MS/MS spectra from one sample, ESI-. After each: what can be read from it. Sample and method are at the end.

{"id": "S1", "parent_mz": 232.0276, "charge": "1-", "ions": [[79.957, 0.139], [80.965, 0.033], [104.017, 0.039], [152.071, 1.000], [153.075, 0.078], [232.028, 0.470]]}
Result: The ion is C8H10NO5S-. Confidence 1.00. Observed at 1.7 min. CE 35.

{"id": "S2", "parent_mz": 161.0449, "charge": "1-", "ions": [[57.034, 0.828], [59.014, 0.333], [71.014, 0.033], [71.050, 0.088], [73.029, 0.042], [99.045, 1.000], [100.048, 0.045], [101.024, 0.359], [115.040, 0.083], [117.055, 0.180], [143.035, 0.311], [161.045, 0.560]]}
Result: Main product ions: 117.055 C5H9O3-, 101.024 C4H5O3-, 99.045 C5H7O2-, 59.014 C2H3O2-, 57.034 C3H5O-. Level 2: Meglutol | C6H10O5 | [M-H]- | CC(O)(CC(=O)O)CC(=O)O. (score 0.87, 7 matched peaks). Observed at 1.7 min. CE 35.

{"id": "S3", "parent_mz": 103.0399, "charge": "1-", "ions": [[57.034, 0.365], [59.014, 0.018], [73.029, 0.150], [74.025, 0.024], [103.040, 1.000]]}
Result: Fragment formulas: 73.029 C3H5O2-, 57.034 C3H5O-. The ion is C4H7O3-. Confidence 1.00. Observed at 1.7 min. CE 35.

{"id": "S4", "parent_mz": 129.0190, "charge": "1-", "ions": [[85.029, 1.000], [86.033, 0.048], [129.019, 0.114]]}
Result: Ion C5H5O4-, likely [M-H]- of C5H6O4; structure open. Confidence 0.99. Observed at 1.7 min. CE 35.
Ranked candidates for C5H6O4 [M-H]-: Itaconic acid, C=C(CC(=O)O)C(=O)O (0.39); O=C1CCC(C(=O)O)O1 (0.07); 3-hydroxy-4-oxopent-2-enoic acid, CC(=O)C(O)=CC(=O)O (0.07); other (0.47)

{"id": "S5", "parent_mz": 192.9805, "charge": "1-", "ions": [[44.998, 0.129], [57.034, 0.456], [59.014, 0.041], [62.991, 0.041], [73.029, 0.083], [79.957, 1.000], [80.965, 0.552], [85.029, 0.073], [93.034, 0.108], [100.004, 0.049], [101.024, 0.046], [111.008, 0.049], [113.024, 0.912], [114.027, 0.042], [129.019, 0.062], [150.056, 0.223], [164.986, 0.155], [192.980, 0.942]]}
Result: Peaks explained: 113.024 C5H5O3-, 80.965 HO3S-. Ion C5H5O6S-, likely [M-H]- of C5H6O6S; structure open. Confidence 0.96. Observed at 1.7 min. CE 35.

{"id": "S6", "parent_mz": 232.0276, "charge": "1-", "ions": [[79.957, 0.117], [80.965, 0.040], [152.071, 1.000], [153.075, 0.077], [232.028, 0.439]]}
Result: The ion is C8H10NO5S-. Confidence 1.00. Observed at 1.7 min. CE 35.

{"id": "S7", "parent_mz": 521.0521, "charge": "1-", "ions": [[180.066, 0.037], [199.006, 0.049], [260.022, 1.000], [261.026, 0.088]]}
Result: Main product ions: 260.022 C9H10NO6S-, 199.006 C8H7O4S-. The ion is C18H21N2O12S2-. Class: Carboxylic acids and derivatives. Confidence 0.99. Observed at 1.7 min. CE 35.

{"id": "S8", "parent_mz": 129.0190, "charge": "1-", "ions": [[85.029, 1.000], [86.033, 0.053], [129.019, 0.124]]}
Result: Ion C5H5O4-, likely [M-H]- of C5H6O4; structure open. Confidence 0.99. Observed at 1.7 min. CE 35.
Ranked candidates for C5H6O4 [M-H]-: Itaconic acid, C=C(CC(=O)O)C(=O)O (0.39); O=C1CCC(C(=O)O)O1 (0.07); 3-hydroxy-4-oxopent-2-enoic acid, CC(=O)C(O)=CC(=O)O (0.07); other (0.47)

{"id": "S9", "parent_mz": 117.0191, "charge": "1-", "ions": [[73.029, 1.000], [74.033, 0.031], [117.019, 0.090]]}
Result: Ion C4H5O4-, likely [M-H]- of C4H6O4; structure open. Confidence 0.99. Observed at 1.7 min. CE 35.
Ranked candidates for C4H6O4 [M-H]-: Succinic acid, O=C(O)CCC(=O)O (0.36); Methylmalonic acid, CC(C(=O)O)C(=O)O (0.09); other (0.55)

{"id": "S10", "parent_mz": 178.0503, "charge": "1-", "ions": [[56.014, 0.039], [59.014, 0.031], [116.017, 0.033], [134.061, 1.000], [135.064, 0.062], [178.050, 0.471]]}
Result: The ion is C9H8NO3-. Confidence 1.00. Observed at 1.7 min. CE 35.

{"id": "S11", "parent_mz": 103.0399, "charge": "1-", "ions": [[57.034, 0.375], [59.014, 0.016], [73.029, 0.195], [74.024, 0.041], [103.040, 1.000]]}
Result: Fragment formulas: 73.029 C3H5O2-, 59.014 C2H3O2-, 57.034 C3H5O-. The ion is C4H7O3-. Confidence 1.00. Observed at 1.7 min. CE 35.

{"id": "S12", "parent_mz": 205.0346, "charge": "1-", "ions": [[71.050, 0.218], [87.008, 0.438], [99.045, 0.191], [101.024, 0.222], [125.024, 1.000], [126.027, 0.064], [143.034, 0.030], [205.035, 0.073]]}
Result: Fragment formulas: 125.024 C6H5O3-, 101.024 C4H5O3-, 87.008 C3H3O3-. 2-methylcitrate, C7H10O7, [M-H]-, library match (level 2). SMILES CC(C(=O)O)C(O)(CC(=O)O)C(=O)O. Class: Organic acids and derivatives > Carboxylic acids and derivatives. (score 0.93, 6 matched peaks). Observed at 1.7 min. CE 35.

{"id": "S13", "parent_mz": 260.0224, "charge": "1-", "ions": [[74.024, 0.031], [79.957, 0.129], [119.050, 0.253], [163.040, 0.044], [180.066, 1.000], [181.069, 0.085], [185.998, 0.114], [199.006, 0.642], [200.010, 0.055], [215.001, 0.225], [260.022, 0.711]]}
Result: Fragment formulas: 215.001 C8H7O5S-, 199.006 C8H7O4S-, 180.066 C9H10NO3-, 119.050 C8H7O-. The ion is C9H10NO6S-. Confidence 1.00. Observed at 1.7 min. CE 35.

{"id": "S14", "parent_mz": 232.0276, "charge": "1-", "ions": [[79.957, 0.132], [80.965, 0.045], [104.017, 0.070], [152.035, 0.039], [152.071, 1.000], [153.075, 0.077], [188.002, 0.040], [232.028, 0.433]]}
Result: Assigned ions: 188.002 C6H6NO4S-, 152.071 C8H10NO2-, 104.017 C3H6NOS-, 80.965 HO3S-. The ion is C8H10NO5S-. Confidence 1.00. Observed at 1.7 min. CE 35.

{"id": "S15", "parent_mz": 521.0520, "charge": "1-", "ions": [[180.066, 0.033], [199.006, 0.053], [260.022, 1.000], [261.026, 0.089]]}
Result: Peaks explained: 260.022 C9H10NO6S-, 199.006 C8H7O4S-. The ion is C18H21N2O12S2-. Confidence 0.99. Observed at 1.7 min. CE 35.

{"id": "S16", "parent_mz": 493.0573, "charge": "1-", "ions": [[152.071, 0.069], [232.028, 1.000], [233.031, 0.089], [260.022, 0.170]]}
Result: Fragment formulas: 260.022 C9H10NO6S-, 232.028 C8H10NO5S-, 152.071 C8H10NO2-. Level 4: C17H22N2O11S2 | [M-H]-. Observed at 1.7 min. CE 35.

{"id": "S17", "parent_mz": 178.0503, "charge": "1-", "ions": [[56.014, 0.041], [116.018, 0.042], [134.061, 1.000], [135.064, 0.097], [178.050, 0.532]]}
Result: Peaks explained: 134.061 C8H8NO-, 56.014 C2H2NO-. The ion is C9H8NO3-. Confidence 1.00. Observed at 1.7 min. CE 35.

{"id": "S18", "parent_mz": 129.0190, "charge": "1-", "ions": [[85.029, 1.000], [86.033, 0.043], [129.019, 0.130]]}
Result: Ion C5H5O4-, likely [M-H]- of C5H6O4; structure open. Confidence 0.99. Observed at 1.7 min. CE 35.
Ranked candidates for C5H6O4 [M-H]-: Itaconic acid, C=C(CC(=O)O)C(=O)O (0.39); O=C1CCC(C(=O)O)O1 (0.07); 3-hydroxy-4-oxopent-2-enoic acid, CC(=O)C(O)=CC(=O)O (0.07); other (0.47)

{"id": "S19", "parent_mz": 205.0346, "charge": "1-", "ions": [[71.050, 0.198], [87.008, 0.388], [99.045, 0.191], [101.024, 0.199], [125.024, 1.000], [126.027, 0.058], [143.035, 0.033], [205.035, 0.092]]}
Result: Main product ions: 125.024 C6H5O3-, 101.024 C4H5O3-, 87.008 C3H3O3-. 2-methylcitrate, C7H10O7, [M-H]-, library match (level 2). SMILES CC(C(=O)O)C(O)(CC(=O)O)C(=O)O. Compound class: Organic acids and derivatives > Carboxylic acids and derivatives. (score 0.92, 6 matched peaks). Observed at 1.7 min. CE 35.

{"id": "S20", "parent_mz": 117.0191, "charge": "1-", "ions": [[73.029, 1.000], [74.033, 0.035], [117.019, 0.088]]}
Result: Ion C4H5O4-, likely [M-H]- of C4H6O4; structure open. Confidence 0.99. Observed at 1.7 min. CE 35.
Ranked candidates for C4H6O4 [M-H]-: Succinic acid, O=C(O)CCC(=O)O (0.36); Methylmalonic acid, CC(C(=O)O)C(=O)O (0.09); other (0.55)

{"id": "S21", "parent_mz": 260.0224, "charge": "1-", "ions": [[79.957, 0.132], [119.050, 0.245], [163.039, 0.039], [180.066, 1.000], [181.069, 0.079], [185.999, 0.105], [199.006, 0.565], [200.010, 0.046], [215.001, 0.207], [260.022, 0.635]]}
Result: Peaks explained: 215.001 C8H7O5S-, 199.006 C8H7O4S-, 180.066 C9H10NO3-, 119.050 C8H7O-. The ion is C9H10NO6S-. Confidence 1.00. Observed at 1.7 min. CE 35.

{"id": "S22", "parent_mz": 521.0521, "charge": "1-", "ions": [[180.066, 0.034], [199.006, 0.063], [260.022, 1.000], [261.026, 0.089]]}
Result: The ion is C18H21N2O12S2-. Class: Carboxylic acids and derivatives. Confidence 0.99. Observed at 1.7 min. CE 35.

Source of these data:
Instrument: Thermo Orbitrap Exploris 480
Run type: pooled QC
Sample: chromatography: Reversed phase; ACQUITY UPLC HSS C18 (100 x 2.1mm,1.8um); material: Urine
Title: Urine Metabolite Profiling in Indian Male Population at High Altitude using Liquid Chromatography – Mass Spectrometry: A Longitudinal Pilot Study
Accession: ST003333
